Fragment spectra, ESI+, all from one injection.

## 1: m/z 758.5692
  165.0909[46] C10H13O2+
  184.0732[999] C5H15NO4P+
  185.0756[119]
  376.3192[132] C24H42NO2+
  377.3145[86]
  758.5660[260] precursor
Call: Lipid: PC 34:2 (C42H80NO8P, [M+H]+). It comes off at 7.0 min.

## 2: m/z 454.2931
  109.1000[42] C8H13+
  123.1154[55]
  128.0698[135] C6H10NO2+
  137.0454[130]
  142.0893[50]
  216.0644[72]
  282.2787[143] C18H36NO+
  283.2863[88]
  313.2733[999] C19H37O3+
  314.2789[291]
  385.3329[50]
  393.2397[141] C19H38O6P+
  394.2397[67]
  401.3511[123]
  402.3536[42]
  419.3644[139]
  420.3652[63]
  436.2798[212] C21H43NO6P+
  437.2828[125]
  439.3559[44]
  452.3331[113]
  454.2934[377] precursor
Call: Level 3: LPE 16:0 | C21H44NO7P | [M+H]+. It comes off at 6.8 min.

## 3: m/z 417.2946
  106.0495[233] C3H8NO3+
  116.0348[130] C4H6NO3+
  121.1026[78]
  135.1185[117]
  136.0762[68] C8H10NO+
  145.0607[475] C5H9N2O3+
  153.1266[63] C10H17O+
  163.0714[242] C5H11N2O4+
  187.0671[110]
  237.2211[347] C16H29O+
  238.2213[113]
  266.2491[242] C17H32NO+
  284.2571[167] C17H34NO2+
  294.2411[84] C18H32NO2+
  312.2528[999] C18H34NO3+
  313.2546[249]
  378.3578[50]
  381.2769[117] C21H37N2O4+
  399.2842[699] C21H39N2O5+
  399.3261[140]
  400.2848[244]
  415.2433[79]
Call: Ion C21H41N2O6+, likely [M+H]+ of C21H40N2O6; structure open. Class: Carboxylic acids and derivatives. (p = 0.97). It comes off at 6.5 min.
Candidates for C21H40N2O6 [M+H]+, with the chance of each: CCCCCCCCCCCCCC(O)CC(=O)NCC(=O)NC(CO)C(=O)O (in silico), p=0.20; CC(C)CCCCCCCCCCC(O)CC(=O)NCC(=O)NC(CO)C(=O)O (in silico), p=0.04; something else, p=0.76

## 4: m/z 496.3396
  125.0000[57] C2H6O4P+
  139.0507[71] C4H12O3P+
  184.0731[999] C5H15NO4P+
  185.0756[40]
  478.3263[32]
  493.3312[49]
  494.3276[60]
  496.3409[298] precursor
Call: The ion is C24H51NO7P+. Class: Glycerophospholipids. (p = 0.99). It comes off at 6.7 min.

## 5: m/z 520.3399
  104.1057[123] C5H14NO+
  121.0409[39]
  125.0005[105] C2H6O4P+
  126.0067[56]
  139.0513[60] C4H12O3P+
  184.0724[685] C5H15NO4P+
  185.0768[68]
  337.2698[29]
  502.3231[97]
  504.3242[28]
  517.3279[85]
  518.3297[49]
  520.3390[999] precursor
Call: Fragments are those of a lysophosphatidylcholine. Mass fits LPC 18:2, C26H50NO7P, as [M+H]+. It comes off at 6.5 min.

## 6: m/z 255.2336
  93.0698[103] C7H9+
  95.0855[109] C7H11+
  97.0650[97] C6H9O+
  107.0853[237] C8H11+
  109.1005[100] C8H13+
  111.0810[116] C7H11O+
  111.1167[99] C8H15+
  121.1020[173] C9H13+
  123.1166[68] C9H15+
  125.0960[123] C8H13O+
  135.1170[341] C10H15+
  139.1120[241] C9H15O+
  149.1321[460]
  153.1276[234] C10H17O+
  163.1474[388]
  167.1435[230] C11H19O+
  177.1634[147] C13H21+
  181.1590[195] C12H21O+
  219.2113[999] C16H27+
  220.2131[196]
  237.2211[582] C16H29O+
  238.2251[93]
Call: The ion is C16H31O2+. (p = 1.00). It comes off at 6.9 min.

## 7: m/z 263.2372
  91.0543[56] C7H7+
  95.0844[115] C7H11+
  105.0687[91] C8H9+
  109.1009[109] C8H13+
  119.0853[103] C9H11+
  121.1000[51] C9H13+
  123.1166[64] C9H15+
  133.1002[61] C10H13+
  135.1150[85]
  137.1330[55] C10H17+
  147.1169[81] C11H15+
  149.1318[64] C11H17+
  151.1455[46]
  161.1333[54] C12H17+
  163.1462[73]
  165.1637[84] C12H21+
  175.1452[103]
  189.1642[55] C14H21+
  207.1732[63] C14H23O+
  245.2259[501] C18H29+
  246.2313[82]
  263.2377[999] precursor
Call: The ion is C18H31O+. Class: Fatty Acyls. (p = 1.00). It comes off at 7.5 min.

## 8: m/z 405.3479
  122.0606[31]
  370.3106[189] C25H40NO+
  371.3137[63]
  387.3377[999] C25H43N2O+
  388.3404[205]
  389.3467[54]
  405.3465[45] precursor
Call: Ion formula probably C25H45N2O2+. This ion alone may not settle the call. (p = 0.77). It comes off at 6.6 min.

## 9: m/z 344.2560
  109.1010[122] C8H13+
  119.0838[76]
  133.0983[78]
  139.1115[119] C9H15O+
  145.1031[90]
  149.1315[91] C11H17+
  155.1061[143] C9H15O2+
  163.1071[75]
  173.1150[92]
  175.1488[72] C13H19+
  186.1488[72] C10H20NO2+
  187.1324[125]
  193.1211[126] C12H17O2+
  194.1254[72]
  203.1299[135]
  241.1935[125]
  259.2033[96] C16H28NaO+
  277.2149[469]
  278.2169[75]
  291.2310[182]
  309.2397[433]
  344.2565[999]
Call: The ion is C20H35NNaO2+. This ion alone may not settle the call. (p = 0.97). It comes off at 7.5 min.

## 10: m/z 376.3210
  103.0537[52] C8H7+
  117.0694[57] C9H9+
  120.0819[36]
  123.0437[74] C7H7O2+
  131.0484[134] C9H7O+
  133.1017[30] C10H13+
  137.0598[74] C8H9O2+
  145.0646[117] C10H9O+
  146.0680[41]
  149.0602[354] C9H9O2+
  150.0642[53]
  151.0748[212] C9H11O2+
  152.0793[36]
  159.0799[97] C11H11O+
  160.0827[31]
  163.0757[199] C10H11O2+
  164.0760[58]
  173.0966[48] C12H13O+
  177.0885[84]
  357.2768[35]
  359.2931[80] C24H39O2+
  376.3214[999] precursor
Call: The ion is C24H42NO2+. Class: Carboxylic acids and derivatives. (p = 1.00). It comes off at 7.0 min.

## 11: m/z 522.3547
  98.9860[49]
  104.1065[250] C5H14NO+
  105.1097[35]
  109.0988[47]
  125.0003[123] C2H6O4P+
  140.0531[46]
  165.0087[41]
  184.0730[990] C5H15NO4P+
  185.0771[80]
  199.0337[37]
  258.1045[37]
  441.2979[42] C21H46O7P+
  504.3337[85]
  519.3387[62]
  522.3545[999] precursor
Call: [M+H]+ of LPC 18:1, C26H52NO7P (rule-based lipid annotation). It comes off at 7.2 min.

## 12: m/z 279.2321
  95.0848[220] C7H11+
  96.0921[64]
  107.0853[99] C8H11+
  109.1003[296] C8H13+
  119.0862[67] C9H11+
  121.0990[68]
  123.1166[231] C9H15+
  131.0852[93] C10H11+
  135.1167[95] C10H15+
  137.1336[156]
  149.1299[72]
  151.1107[64] C10H15O+
  151.1497[71]
  179.1448[67]
  187.1424[77]
  195.1365[83] C12H19O2+
  196.1389[74]
  209.1557[94]
  223.1719[132]
  243.2100[74] C18H27+
  261.2200[79] C18H29O+
  279.2300[999] precursor
Call: The ion is C18H31O2+. (p = 1.00). It comes off at 6.8 min.

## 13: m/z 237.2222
  95.0852[45] C7H11+
  107.0864[97] C8H11+
  109.0981[57]
  111.0804[87] C7H11O+
  121.1008[180] C9H13+
  123.1175[92] C9H15+
  125.0972[95]
  135.1164[285] C10H15+
  139.1068[46]
  139.1500[61]
  149.1321[278] C11H17+
  150.1378[74]
  151.1492[75]
  153.1295[58]
  155.1522[48]
  163.1498[134]
  177.1619[95]
  181.1574[48] C12H21O+
  191.1801[43] C14H23+
  219.2105[563] C16H27+
  220.2152[110]
  237.2212[999] precursor
Call: The ion is C16H29O+. (p = 1.00). It comes off at 6.9 min.

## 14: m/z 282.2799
  252.2675[115] C17H34N+
  253.2702[20]
  264.2678[62] C18H34N+
  265.2658[18]
  282.2784[999] precursor
Call: The ion is C18H36NO+. (p = 1.00). It comes off at 6.1 min.

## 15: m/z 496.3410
  104.1068[153] C5H14NO+
  124.9998[59] C2H6O4P+
  184.0738[737] C5H15NO4P+
  185.0757[38]
  478.3288[44] C24H49NO6P+
  496.3419[999] precursor
Call: Level 3: LPC 16:0 | C24H50NO7P | [M+H]+. It comes off at 6.9 min.

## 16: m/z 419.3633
  122.0597[33]
  384.3265[58] C26H42NO+
  387.3349[56] C25H43N2O+
  401.3536[999] C26H45N2O+
  402.3560[213]
  403.3669[250]
  404.3696[36]
  419.3617[155] precursor
Call: Ion formula probably C26H47N2O2+. (p = 0.90). It comes off at 6.7 min.

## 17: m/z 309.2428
  93.0670[59]
  95.0851[178] C7H11+
  105.0698[47] C8H9+
  107.0857[132] C8H11+
  108.0887[51]
  109.1016[133] C8H13+
  121.1017[94] C9H13+
  123.1175[85] C9H15+
  133.1005[56] C10H13+
  135.1164[222] C10H15+
  149.1326[202] C11H17+
  149.1518[66]
  159.1149[69]
  162.1351[44]
  171.1054[49]
  175.1469[69] C13H19+
  249.2188[81]
  267.2276[86]
  275.2030[95]
  293.2110[999] C18H29O3+
  294.2132[180]
  309.2450[125] precursor
Call: Ion formula probably C19H33O3+. (p = 0.65). It comes off at 6.6 min.

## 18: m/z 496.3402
  98.9810[33]
  124.9981[40]
  184.0730[999] C5H15NO4P+
  185.0762[69]
  186.0776[36]
  393.2407[34]
  478.3300[53] C24H49NO6P+
  496.3391[306] precursor
Call: The ion is C24H51NO7P+. Class: Glycerophospholipids. (p = 0.99). It comes off at 6.7 min.

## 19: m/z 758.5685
  125.0008[37]
  184.0728[999] C5H15NO4P+
  185.0762[40]
  321.2387[47]
  322.2388[44] C19H32NO3+
  349.2334[182]
  350.2398[74]
  355.2066[40] C26H27O+
  433.2299[43]
  457.2946[54]
  758.5650[327] precursor
Call: [M+H]+ of PC 34:2, C42H80NO8P (rule-based lipid annotation). It comes off at 7.6 min.

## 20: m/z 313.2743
  95.0855[198] C7H11+
  105.0695[130] C8H9+
  107.0858[203] C8H11+
  119.0845[159] C9H11+
  121.1012[162] C9H13+
  135.1155[199]
  147.1171[172] C11H15+
  149.1303[163]
  151.1110[178] C10H15O+
  151.1477[131] C11H19+
  163.1484[199] C12H19+
  177.1641[131]
  237.2216[150] C16H29O+
  245.2263[153] C18H29+
  259.2428[267] C19H31+
  261.2215[199] C18H29O+
  263.2376[271] C18H31O+
  277.2535[312] C19H33O+
  279.2316[439] C18H31O2+
  280.2369[180]
  295.2641[999] C19H35O2+
  296.2666[285]
Call: The ion is C19H37O3+. (p = 1.00). It comes off at 7.5 min.

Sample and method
Species: Homo sapiens
MS platform: maXis
Study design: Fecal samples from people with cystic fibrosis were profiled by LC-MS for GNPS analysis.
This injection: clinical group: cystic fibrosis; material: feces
Dataset: CF Fecal study
